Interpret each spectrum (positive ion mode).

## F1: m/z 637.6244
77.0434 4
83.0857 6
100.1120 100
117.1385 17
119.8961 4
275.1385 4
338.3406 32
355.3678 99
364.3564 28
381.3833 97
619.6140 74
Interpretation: Likely formula C40H80N2O3 ([M+H]+, ion C40H81N2O3+). Likely class: Fatty Acyls. Elutes at 17.5 min.
Peaks: 619.6140 = C40H79N2O2+ (loss of H2O); 381.3833 = C24H49N2O+; 364.3564 = C24H46NO+; 355.3678 = C22H47N2O+; 338.3406 = C22H44NO+; 117.1385 = C6H17N2+; 100.1120 = C6H14N+; 83.0857 = C6H11+

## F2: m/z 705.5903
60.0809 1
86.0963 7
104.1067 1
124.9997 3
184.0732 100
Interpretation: Lipid: SM 34:0;O2 (C39H81N2O6P, [M+H]+). Elutes at 17.7 min.
Peaks: 184.0732 = C5H15NO4P+; 86.0963 = C5H12N+

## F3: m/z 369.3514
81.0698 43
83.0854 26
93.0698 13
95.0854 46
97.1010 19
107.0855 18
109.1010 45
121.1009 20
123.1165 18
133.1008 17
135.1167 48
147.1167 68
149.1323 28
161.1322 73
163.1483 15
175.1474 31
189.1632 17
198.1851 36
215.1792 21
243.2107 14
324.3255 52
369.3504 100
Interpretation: Composition C27H45+; not identified further. Likely class: Steroids and steroid derivatives. Elutes at 17.7 min.
Peaks: 369.3504 = C27H45+ precursor; 243.2107 = C18H27+ (loss of C9H18); 215.1792 = C16H23+ (loss of C11H22); 189.1632 = C14H21+ (loss of C13H24); 175.1474 = C13H19+ (loss of C14H26); 163.1483 = C12H19+; 161.1322 = C12H17+; 149.1323 = C11H17+; 147.1167 = C11H15+; 135.1167 = C10H15+; 133.1008 = C10H13+; 123.1165 = C9H15+; 121.1009 = C9H13+; 109.1010 = C8H13+; 107.0855 = C8H11+; 97.1010 = C7H13+; 95.0854 = C7H11+; 93.0698 = C7H9+; 83.0854 = C6H11+; 81.0698 = C6H9+
Ranked candidates: 5-beta-cholestan-3-beta,6-beta-diol, CC(C)CCCC(C)C1CCC2C3CC(O)C4CC(O)CCC4(C)C3CCC12C as [M+H-2H2O]+ (0.10); Cholesterol, CC(C)CCCC(C)C1CCC2C3CC=C4CC(O)CCC4(C)C3CCC12C as [M+H-H2O]+ (0.06); CC(C)CCCC(C)C1CCC2C3CCC4CC(O)CC(O)C4(C)C3CCC12C as [M+H-2H2O]+ (0.04); 5beta-cholestane-3alpha,7alpha-diol, CC(C)CCCC(C)C1CCC2C3C(O)CC4CC(O)CCC4(C)C3CCC12C as [M+H-2H2O]+ (0.03); other (0.77)

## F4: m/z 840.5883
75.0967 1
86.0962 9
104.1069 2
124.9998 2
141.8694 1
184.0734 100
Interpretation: Unassigned. Elutes at 17.8 min.

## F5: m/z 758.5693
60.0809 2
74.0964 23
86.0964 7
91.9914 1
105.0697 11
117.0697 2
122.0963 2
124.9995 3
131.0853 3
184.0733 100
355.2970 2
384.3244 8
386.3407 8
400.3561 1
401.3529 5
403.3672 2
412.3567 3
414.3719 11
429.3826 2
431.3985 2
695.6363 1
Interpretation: Fragments are those of a phosphatidylcholine. Mass fits PC 34:2, C42H80NO8P, as [M+H]+. Elutes at 17.8 min.
Peaks: 414.3719 = C28H48NO+; 386.3407 = C26H44NO+; 384.3244 = C26H42NO+; 184.0733 = C5H15NO4P+; 105.0697 = C8H9+; 86.0964 = C5H12N+; 74.0964 = C4H12N+

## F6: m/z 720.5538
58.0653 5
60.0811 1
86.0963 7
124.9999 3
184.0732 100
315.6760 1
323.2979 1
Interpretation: phosphatidylcholine; PC 31:0; C39H78NO8P; [M+H]+. Sum composition; the individual chains are not resolved. Elutes at 17.8 min.
Peaks: 184.0732 = C5H15NO4P+; 86.0963 = C5H12N+; 58.0653 = C3H8N+

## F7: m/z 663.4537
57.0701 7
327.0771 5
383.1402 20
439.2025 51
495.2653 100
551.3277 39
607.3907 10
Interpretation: Neutral formula C42H63O4P ([M+H]+); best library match Tris(2,4-di-tert-butylphenyl)phosphate, SMILES CC(C)(C)c1ccc(OP(=O)(Oc2ccc(C(C)(C)C)cc2C(C)(C)C)Oc2ccc(C(C)(C)C)cc2C(C)(C)C)c(C(C)(C)C)c1. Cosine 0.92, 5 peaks. Elutes at 17.9 min.
Peaks: 607.3907 = C38H56O4P+ (loss of C4H8); 551.3277 = C34H48O4P+ (loss of C8H16); 495.2653 = C30H40O4P+ (loss of C12H24); 439.2025 = C26H32O4P+; 383.1402 = C22H24O4P+

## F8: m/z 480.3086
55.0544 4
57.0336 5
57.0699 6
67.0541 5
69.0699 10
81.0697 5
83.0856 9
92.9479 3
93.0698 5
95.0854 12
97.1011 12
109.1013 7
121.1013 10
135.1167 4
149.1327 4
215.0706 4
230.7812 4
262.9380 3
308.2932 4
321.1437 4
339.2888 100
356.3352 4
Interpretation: LPE 18:1, C23H46NO7P, [M+H]+; lysophosphatidylethanolamine by its class-specific fragments. Elutes at 18.1 min.
Peaks: 339.2888 = C21H39O3+ (loss of C2H8NO4P); 135.1167 = C10H15+; 121.1013 = C9H13+; 109.1013 = C8H13+; 97.1011 = C7H13+; 95.0854 = C7H11+; 93.0698 = C7H9+; 83.0856 = C6H11+; 81.0697 = C6H9+; 69.0699 = C5H9+; 67.0541 = C5H7+; 57.0699 = C4H9+; 57.0336 = C3H5O+

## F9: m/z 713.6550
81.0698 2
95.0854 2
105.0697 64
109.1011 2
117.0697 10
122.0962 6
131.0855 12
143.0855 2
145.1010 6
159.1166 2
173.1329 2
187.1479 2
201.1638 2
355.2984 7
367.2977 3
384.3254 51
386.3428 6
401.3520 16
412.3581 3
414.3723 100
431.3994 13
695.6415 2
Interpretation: Formula C46H84N2O3 ([M+H]+), rings plus double bonds: 6. No structure assigned. Elutes at 18.1 min.
Peaks: 431.3994 = C28H51N2O+; 414.3723 = C28H48NO+; 401.3520 = C26H45N2O+; 386.3428 = C26H44NO+; 384.3254 = C26H42NO+; 355.2984 = C25H39O+; 145.1010 = C11H13+; 131.0855 = C10H11+; 122.0962 = C8H12N+; 117.0697 = C9H9+; 105.0697 = C8H9+

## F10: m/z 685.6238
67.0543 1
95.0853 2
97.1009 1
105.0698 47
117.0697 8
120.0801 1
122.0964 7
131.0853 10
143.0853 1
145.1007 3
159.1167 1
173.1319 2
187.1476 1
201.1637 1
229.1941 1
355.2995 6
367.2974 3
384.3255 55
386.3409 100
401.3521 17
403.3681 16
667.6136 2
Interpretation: Best ion formula, uncertain: C44H81N2O3+. Elutes at 18.1 min.
Peaks: 403.3681 = C26H47N2O+; 401.3521 = C26H45N2O+; 386.3409 = C26H44NO+; 384.3255 = C26H42NO+; 355.2995 = C25H39O+; 131.0853 = C10H11+; 122.0964 = C8H12N+; 117.0697 = C9H9+; 105.0698 = C8H9+
Ranked candidates for C44H80N2O3 [M+H]+: CCCCCCCCCCCCCCCCCC(=O)NCc1cccc(CNC(=O)CCCCCCCCCCC(O)CCCCCC)c1 (0.15); CCCCCCCCCCCCCCCCCC(=O)NCc1ccc(CNC(=O)CCCCCCCCCCC(O)CCCCCC)cc1 (in silico) (0.04); other (0.81)

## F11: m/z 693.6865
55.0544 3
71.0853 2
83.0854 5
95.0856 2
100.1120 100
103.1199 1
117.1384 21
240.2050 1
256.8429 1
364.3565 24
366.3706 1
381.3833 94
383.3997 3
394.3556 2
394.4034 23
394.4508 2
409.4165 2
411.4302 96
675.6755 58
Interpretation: Best ion formula, uncertain: C44H89N2O3+. Elutes at 18.2 min.
Peaks: 675.6755 = C44H87N2O2+ (loss of H2O); 411.4302 = C26H55N2O+; 394.4034 = C26H52NO+; 381.3833 = C24H49N2O+; 364.3565 = C24H46NO+; 117.1384 = C6H17N2+; 100.1120 = C6H14N+; 83.0854 = C6H11+

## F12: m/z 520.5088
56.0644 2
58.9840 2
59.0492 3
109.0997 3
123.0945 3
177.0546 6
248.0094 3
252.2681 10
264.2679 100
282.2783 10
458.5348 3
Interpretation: Head-group and chain ions give ceramide: Cer 18:1;O2/16:0, C34H67NO3, [M+H-H2O]+. Elutes at 18.3 min.
Peaks: 282.2783 = C18H36NO+; 264.2679 = C18H34N+; 252.2681 = C17H34N+

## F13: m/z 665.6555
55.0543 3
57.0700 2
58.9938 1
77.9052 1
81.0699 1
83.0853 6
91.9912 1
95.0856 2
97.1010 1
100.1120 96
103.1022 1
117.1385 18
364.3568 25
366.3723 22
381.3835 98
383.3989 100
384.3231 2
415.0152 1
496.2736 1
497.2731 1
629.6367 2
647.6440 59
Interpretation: Likely formula C42H84N2O3 ([M+H]+, ion C42H85N2O3+). Likely class: Fatty Acyls. Elutes at 18.4 min.
Peaks: 647.6440 = C42H83N2O2+ (loss of H2O); 383.3989 = C24H51N2O+; 381.3835 = C24H49N2O+; 366.3723 = C24H48NO+; 364.3568 = C24H46NO+; 117.1385 = C6H17N2+; 100.1120 = C6H14N+; 83.0853 = C6H11+
Ranked candidates for C42H84N2O3 [M+H]+: CCCCCCCCCCCCCCCCCC(=O)NCCCCCCNC(=O)CCCCCCCCCCC(O)CCCCCC (in silico) (0.18); CCCCCCCCCCCCCCCCCC(=O)NCCCCCCNC(=O)CC(O)CCCCCCCCCCCCCCC (in silico) (0.03); other (0.79)

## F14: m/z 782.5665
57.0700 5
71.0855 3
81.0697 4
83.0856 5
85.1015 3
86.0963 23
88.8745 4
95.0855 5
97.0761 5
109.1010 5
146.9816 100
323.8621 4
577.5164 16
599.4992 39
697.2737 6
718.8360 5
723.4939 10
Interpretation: [M+Na]+ of PC 34:1, C42H82NO8P. Elutes at 18.4 min.
Peaks: 723.4939 = C39H73NaO8P+ (loss of C3H9N); 599.4992 = C37H68NaO4+ (loss of C5H14NO4P); 146.9816 = C2H5NaO4P+; 109.1010 = C8H13+; 95.0855 = C7H11+; 86.0963 = C5H12N+; 83.0856 = C6H11+; 81.0697 = C6H9+; 57.0700 = C4H9+

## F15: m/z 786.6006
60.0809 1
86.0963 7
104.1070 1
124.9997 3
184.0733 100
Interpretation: phosphatidylcholine; PC 36:2; C44H84NO8P; [M+H]+. Only the total of carbons and double bonds is known. Elutes at 18.4 min.
Peaks: 184.0733 = C5H15NO4P+; 86.0963 = C5H12N+

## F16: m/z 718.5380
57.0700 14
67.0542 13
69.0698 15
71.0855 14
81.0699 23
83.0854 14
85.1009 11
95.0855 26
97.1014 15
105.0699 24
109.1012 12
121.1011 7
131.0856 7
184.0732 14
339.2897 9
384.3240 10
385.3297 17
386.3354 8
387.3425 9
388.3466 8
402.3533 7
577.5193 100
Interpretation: Composition C39H77NO8P+; not identified further. Elutes at 18.5 min.
Peaks: 577.5193 = C37H69O4+ (loss of C2H8NO4P); 385.3297 = C23H45O4+; 339.2897 = C21H39O3+; 184.0732 = C5H15NO4P+; 131.0856 = C10H11+; 121.1011 = C9H13+; 109.1012 = C8H13+; 105.0699 = C8H9+; 97.1014 = C7H13+; 95.0855 = C7H11+; 85.1009 = C6H13+; 83.0854 = C6H11+; 81.0699 = C6H9+; 71.0855 = C5H11+; 69.0698 = C5H9+; 67.0542 = C5H7+; 57.0700 = C4H9+

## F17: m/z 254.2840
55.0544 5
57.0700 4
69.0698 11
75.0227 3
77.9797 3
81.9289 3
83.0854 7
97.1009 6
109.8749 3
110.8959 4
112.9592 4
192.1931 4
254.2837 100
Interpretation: Composition C17H36N+; not identified further. Elutes at 18.6 min.
Peaks: 254.2837 = C17H36N+ precursor; 97.1009 = C7H13+ (loss of C10H23N); 83.0854 = C6H11+ (loss of C11H25N); 69.0698 = C5H9+ (loss of C12H27N); 57.0700 = C4H9+ (loss of C13H27N); 55.0544 = C4H7+ (loss of C13H29N)

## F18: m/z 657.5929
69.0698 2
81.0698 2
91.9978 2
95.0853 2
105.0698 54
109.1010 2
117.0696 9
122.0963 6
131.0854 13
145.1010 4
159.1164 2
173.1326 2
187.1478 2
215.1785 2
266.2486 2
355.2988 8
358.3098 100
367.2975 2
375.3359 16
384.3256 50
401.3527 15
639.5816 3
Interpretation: Best ion formula, uncertain: C42H77N2O3+. Elutes at 18.8 min.
Peaks: 401.3527 = C26H45N2O+; 384.3256 = C26H42NO+; 375.3359 = C24H43N2O+; 358.3098 = C24H40NO+; 355.2988 = C25H39O+; 131.0854 = C10H11+; 122.0963 = C8H12N+; 117.0696 = C9H9+; 105.0698 = C8H9+

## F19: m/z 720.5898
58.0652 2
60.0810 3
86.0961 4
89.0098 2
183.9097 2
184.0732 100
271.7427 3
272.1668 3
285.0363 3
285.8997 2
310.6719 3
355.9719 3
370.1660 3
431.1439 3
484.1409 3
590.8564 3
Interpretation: [M+H]+ of PC O-32:0, C40H82NO7P (rule-based lipid annotation). Elutes at 19.1 min.
Peaks: 184.0732 = C5H15NO4P+

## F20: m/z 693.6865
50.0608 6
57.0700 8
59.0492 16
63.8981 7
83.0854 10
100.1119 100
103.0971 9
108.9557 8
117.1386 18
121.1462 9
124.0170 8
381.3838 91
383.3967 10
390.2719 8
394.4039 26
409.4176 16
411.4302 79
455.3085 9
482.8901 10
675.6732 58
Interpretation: Best ion formula, uncertain: C44H89N2O3+. Elutes at 19.1 min.
Peaks: 675.6732 = C44H87N2O2+ (loss of H2O); 411.4302 = C26H55N2O+; 394.4039 = C26H52NO+; 381.3838 = C24H49N2O+; 117.1386 = C6H17N2+; 100.1119 = C6H14N+; 83.0854 = C6H11+; 59.0492 = C3H7O+; 57.0700 = C4H9+

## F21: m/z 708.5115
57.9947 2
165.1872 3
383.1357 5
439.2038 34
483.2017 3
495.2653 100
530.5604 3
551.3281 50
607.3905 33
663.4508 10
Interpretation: Unassigned. Elutes at 19.2 min.

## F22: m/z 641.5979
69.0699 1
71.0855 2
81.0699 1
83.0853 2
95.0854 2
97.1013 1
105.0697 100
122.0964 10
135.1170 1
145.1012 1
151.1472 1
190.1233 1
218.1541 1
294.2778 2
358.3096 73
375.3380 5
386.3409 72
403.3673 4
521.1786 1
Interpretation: Likely formula C42H76N2O2 ([M+H]+, ion C42H77N2O2+). Elutes at 19.2 min.
Peaks: 386.3409 = C26H44NO+; 375.3380 = C24H43N2O+; 358.3096 = C24H40NO+; 122.0964 = C8H12N+; 105.0697 = C8H9+
Ranked candidates for C42H76N2O2 [M+H]+: CCCCCCCCCCCCCCCCCC(=O)NCc1cccc(CNC(=O)CCCCCCCCCCCCCCC)c1 (in silico) (0.21); other (0.79)

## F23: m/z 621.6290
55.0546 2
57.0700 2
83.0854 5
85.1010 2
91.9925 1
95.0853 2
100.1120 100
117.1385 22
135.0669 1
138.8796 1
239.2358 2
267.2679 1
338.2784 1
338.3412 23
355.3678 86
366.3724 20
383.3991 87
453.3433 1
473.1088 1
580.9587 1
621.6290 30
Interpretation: Likely formula C40H80N2O2 ([M+H]+, ion C40H81N2O2+). Elutes at 19.3 min.
Peaks: 621.6290 = C40H81N2O2+ precursor; 383.3991 = C24H51N2O+; 366.3724 = C24H48NO+; 355.3678 = C22H47N2O+; 338.3412 = C22H44NO+; 117.1385 = C6H17N2+; 100.1120 = C6H14N+; 83.0854 = C6H11+
Ranked candidates for C40H80N2O2 [M+H]+: CCCCCCCCCCCCCCCCCC(=O)NCCCCCCNC(=O)CCCCCCCCCCCCCCC (in silico) (0.19); N-[(5R)-5-(hexadecanoylamino)hexyl]octadecanamide, CCCCCCCCCCCCCCCCCC(=O)NCCCCC(C)NC(=O)CCCCCCCCCCCCCCC (0.07); N-[(2R)-6-(hexadecanoylamino)hexan-2-yl]octadecanamide, CCCCCCCCCCCCCCCCCC(=O)NC(C)CCCCNC(=O)CCCCCCCCCCCCCCC (0.04); other (0.70)

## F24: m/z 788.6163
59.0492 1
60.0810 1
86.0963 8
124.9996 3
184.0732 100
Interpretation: Level 3: PC 36:1 | C44H86NO8P | [M+H]+. Elutes at 19.3 min.
Peaks: 184.0732 = C5H15NO4P+; 86.0963 = C5H12N+

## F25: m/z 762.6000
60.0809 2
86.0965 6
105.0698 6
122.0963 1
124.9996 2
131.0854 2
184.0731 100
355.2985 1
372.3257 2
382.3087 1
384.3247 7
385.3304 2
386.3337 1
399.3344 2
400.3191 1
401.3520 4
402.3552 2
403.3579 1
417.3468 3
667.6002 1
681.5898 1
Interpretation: Level 3: PC 34:0 | C42H84NO8P | [M+H]+. Elutes at 19.3 min.
Peaks: 384.3247 = C26H42NO+; 184.0731 = C5H15NO4P+; 105.0698 = C8H9+; 86.0965 = C5H12N+

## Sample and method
Species: Homo sapiens
MS platform: Thermo Q Exactive Orbitrap
Genotype: wild type
Method: reversed phase C30, positive mode
Material: lung cancer cells
Treatment: 13C3 serine tracer
Time: 24 hours
Strain: A549
Project: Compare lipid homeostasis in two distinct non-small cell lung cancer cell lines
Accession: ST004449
